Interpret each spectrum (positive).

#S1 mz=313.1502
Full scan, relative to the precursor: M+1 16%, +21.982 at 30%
{"m_z": [68.049, 70.065, 86.060, 114.054, 115.086, 142.049, 166.039, 171.076, 181.060, 199.071, 215.259, 268.128, 295.139], "intensity": [5, 100, 12, 32, 64, 19, 2, 7, 9, 5, 2, 3, 18], "label": ["C4H6N+", "C4H8N+", "C4H8NO+", "C5H8NO2+", "C5H11N2O+", "C6H8NO3+", "", "C7H11N2O3+", "C8H9N2O3+", "C8H11N2O4+", "", "", "C13H19N4O4+ (H2O lost)"]}
Annotation: Composition C13H21N4O5+; not identified further. Likely class: Carboxylic acids and derivatives. Estimated probability 1.00. tR 463 s. Collision energy 35.

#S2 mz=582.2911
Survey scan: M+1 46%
{"m_z": [88.906, 89.059, 91.958, 120.080, 127.086, 133.085, 136.075, 155.081, 187.141, 215.138, 272.160, 282.278, 283.143, 292.281, 436.958, 457.073, 523.545, 550.835, 582.289], "intensity": [9, 32, 9, 29, 47, 15, 28, 33, 12, 94, 100, 24, 25, 12, 12, 10, 11, 11, 19], "label": ["", "", "", "C8H10N+", "C6H11N2O+", "", "C8H10NO+", "C7H11N2O2+", "", "C10H19N2O3+", "C12H22N3O4+", "", "C17H19N2O2+", "", "", "", "", "", "C30H40N5O7+ precursor"]}
Annotation: Ion C30H40N5O7+, likely [M+H]+ of C30H39N5O7; structure open. Likely class: Polypeptides. Estimated probability 0.97. tR 450 s. Collision energy 35.
Candidates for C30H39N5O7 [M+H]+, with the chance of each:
CC(C)C(NC(=O)C1CCCN1C(=O)CNC(=O)C(Cc1ccc(O)cc1)NC(=O)C(N)Cc1ccccc1)C(=O)O 30%
CC(C)C(NC(=O)C1CCCN1C(=O)CNC(=O)C(Cc1ccccc1)NC(=O)C(N)Cc1ccc(O)cc1)C(=O)O (in silico) 8%
none of these 62%

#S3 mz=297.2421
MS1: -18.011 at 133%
{"m_z": [58.963, 67.054, 72.032, 123.117, 135.117, 147.176, 183.138, 267.710, 279.231], "intensity": [44, 63, 52, 52, 62, 50, 100, 49, 79], "label": ["", "C5H7+", "", "C9H15+", "C10H15+", "", "C11H19O2+", "", "C18H31O2+ (H2O lost)"]}
Annotation: Composition C18H33O3+; not identified further. Estimated probability 0.99. tR 446 s. Collision energy 35.

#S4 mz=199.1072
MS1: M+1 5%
{"m_z": [55.054, 68.049, 72.044, 74.096, 81.044, 95.060, 100.075, 107.060, 117.102, 123.055, 139.086, 153.102, 181.097, 199.107], "intensity": [4, 3, 4, 38, 7, 93, 10, 2, 3, 4, 90, 6, 100, 55], "label": ["C4H7+", "", "", "C4H12N+", "C4H5N2+", "C5H7N2+", "C5H10NO+ (C4H5NO2 lost)", "", "", "", "C7H11N2O+ (C2H4O2 lost)", "C8H13N2O+ (CH2O2 lost)", "C9H13N2O2+ (H2O lost)", "C9H15N2O3+ precursor"]}
Annotation: Composition C9H15N2O3+; not identified further. Estimated probability 0.99. tR 450 s. Collision energy 35.

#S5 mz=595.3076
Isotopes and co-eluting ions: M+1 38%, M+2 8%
{"m_z": [86.096, 119.049, 136.075, 177.102, 178.086, 197.128, 205.097, 222.075, 223.107, 225.123, 239.102, 251.102, 294.144, 312.154, 326.134, 429.213, 447.223, 457.208, 475.218, 532.240, 550.249, 565.207], "intensity": [5, 3, 100, 3, 3, 8, 5, 4, 32, 7, 27, 9, 3, 8, 11, 13, 16, 21, 16, 3, 10, 8], "label": ["C5H12N+", "", "C8H10NO+", "", "", "C10H17N2O2+", "C11H13N2O2+", "C11H12NO4+", "C11H15N2O3+", "C11H17N2O3+", "C11H15N2O4+", "C12H15N2O4+", "", "C14H22N3O5+", "C14H20N3O6+", "", "C22H31N4O6+", "", "C23H31N4O7+", "", "C25H36N5O9+ (C2H7N lost)", ""]}
Annotation: Ion C27H43N6O9+, likely [M+NH4]+ of C27H39N5O9; structure open. Likely class: Polypeptides. Estimated probability 0.97. tR 465 s. Collision energy 35.

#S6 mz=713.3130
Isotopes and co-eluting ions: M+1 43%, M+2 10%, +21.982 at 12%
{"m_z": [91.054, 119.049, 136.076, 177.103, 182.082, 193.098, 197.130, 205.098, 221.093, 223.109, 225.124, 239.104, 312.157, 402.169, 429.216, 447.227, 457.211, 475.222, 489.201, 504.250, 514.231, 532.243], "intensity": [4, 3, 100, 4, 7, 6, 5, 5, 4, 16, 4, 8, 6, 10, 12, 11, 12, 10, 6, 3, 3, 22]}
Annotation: Unknown. tR 453 s. Collision energy 35.

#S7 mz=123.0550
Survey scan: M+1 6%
{"m_z": [54.034, 68.049, 81.044, 95.060, 99.055, 123.055], "intensity": [6, 9, 100, 41, 3, 36], "label": ["C3H4N+ (C3H3NO lost)", "C4H6N+ (C2HNO lost)", "C4H5N2+ (C2H2O lost)", "C5H7N2+ (CO lost)", "", "C6H7N2O+ precursor"]}
Annotation: Composition C6H7N2O+; not identified further. Estimated probability 1.00. tR 449 s. Collision energy 35.

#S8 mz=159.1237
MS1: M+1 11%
{"m_z": [55.054, 58.028, 60.055, 72.080, 99.091, 100.075, 115.982, 142.097, 159.124], "intensity": [9, 22, 8, 32, 13, 100, 4, 18, 33], "label": ["C4H7+", "C2H4NO+", "", "C4H10N+ (C2H5N3O lost)", "C5H11N2+ (CH4N2O lost)", "C5H10NO+ (CH5N3 lost)", "", "C6H12N3O+ (NH3 lost)", "C6H15N4O+ precursor"]}
Annotation: Ion C6H15N4O+, likely [M+H]+ of C6H14N4O; structure open. Likely class: Carboxylic acids and derivatives. Estimated probability 0.99. tR 452 s. Collision energy 35.
Candidates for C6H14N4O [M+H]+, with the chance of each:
N-[4-(diaminomethylideneamino)butyl]formamide, N=C(N)NCCCCNC=O (in silico) 16%
N=COCCCCNC(=N)N (in silico) 3%
none of these 81%

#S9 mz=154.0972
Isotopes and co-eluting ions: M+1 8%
{"m_z": [68.049, 83.060, 95.060, 112.086, 136.086, 154.097], "intensity": [7, 4, 100, 18, 8, 11], "label": ["C4H6N+ (C3H6N2O lost)", "C4H7N2+ (piece *Cc1cnc[nH]1)", "C5H7N2+ (piece *CCc1cnc[nH]1)", "C5H10N3+ (C2H2O lost)", "C7H10N3+ (H2O lost)", "C7H12N3O+ precursor"]}
Annotation: C7H11N3O, seen as [M+H]+. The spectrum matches N-Acetylhistamine, CC(O)=NCCc1cnc[nH]1 (MSI level 2). No standard was run, so an isomer is possible. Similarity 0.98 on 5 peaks. tR 447 s. Collision energy 35.

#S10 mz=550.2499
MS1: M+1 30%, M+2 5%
{"m_z": [86.096, 91.054, 119.049, 136.075, 160.075, 177.102, 178.085, 188.070, 197.128, 205.097, 223.107, 225.123, 239.102, 251.102, 294.144, 312.155, 326.134, 429.213, 447.224, 457.208, 475.219], "intensity": [5, 3, 3, 100, 2, 3, 2, 3, 8, 6, 28, 7, 9, 6, 2, 8, 7, 14, 10, 8, 5], "label": ["C5H12N+", "", "", "C8H10NO+", "", "", "", "", "C10H17N2O2+", "C11H13N2O2+", "C11H15N2O3+", "C11H17N2O3+", "C11H15N2O4+", "C12H15N2O4+", "", "C14H22N3O5+", "C14H20N3O6+", "", "", "C23H29N4O6+ (C2H7NO3 lost)", ""]}
Annotation: Ion C25H36N5O9+, likely [M+H]+ of C25H35N5O9; structure open. Likely class: Polypeptides. Estimated probability 0.99. tR 444 s. Collision energy 35.
Candidates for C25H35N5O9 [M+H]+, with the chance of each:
CC(C)CC(NC(=O)C1CCC(=O)N1)C(=O)NC(CO)C(=O)NC(Cc1ccc(O)cc1)C(=O)NCC(=O)O (in silico) 12%
CCC(C)C(NC(=O)C1CCC(=O)N1)C(=O)NC(CO)C(=O)NC(Cc1ccc(O)cc1)C(=O)NCC(=O)O (in silico) 4%
none of these 84%

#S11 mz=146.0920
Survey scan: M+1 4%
{"m_z": [56.049, 60.055, 69.033, 83.060, 86.060, 87.044, 100.112, 104.070, 111.055, 128.081, 146.092], "intensity": [3, 24, 17, 4, 100, 97, 6, 15, 12, 11, 74], "label": ["", "", "C4H5O+ (CH7N3O lost)", "C4H7N2+ (CH5NO2 lost)", "C4H8NO+ (CH4N2O lost)", "C4H7O2+ (piece *CCCC(=O)O)", "", "C4H10NO2+ (CH2N2 lost)", "C5H7N2O+ (H2O + NH3 lost)", "C5H10N3O+ (H2O lost)", "C5H12N3O2+ precursor"]}
Annotation: Level 2: 4-guanidinobutanoic acid | C5H11N3O2 | [M+H]+ | NC(N)=NCCCC(=O)O. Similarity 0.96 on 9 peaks. tR 450 s. Collision energy 35.

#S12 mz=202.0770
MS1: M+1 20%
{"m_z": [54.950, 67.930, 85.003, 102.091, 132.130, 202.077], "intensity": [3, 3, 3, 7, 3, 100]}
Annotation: Unassigned. tR 456 s. Collision energy 35.

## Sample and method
Organism or sample type: Homo sapiens
Acquired on: Obitrap ID-X Tribrid
Method: HILIC, positive ESI, metabolomics
Clinical group: deceased body donor
Material: tibial bone
Time: 872 days post-mortem
Decomposition stage: Skeletonised
Study: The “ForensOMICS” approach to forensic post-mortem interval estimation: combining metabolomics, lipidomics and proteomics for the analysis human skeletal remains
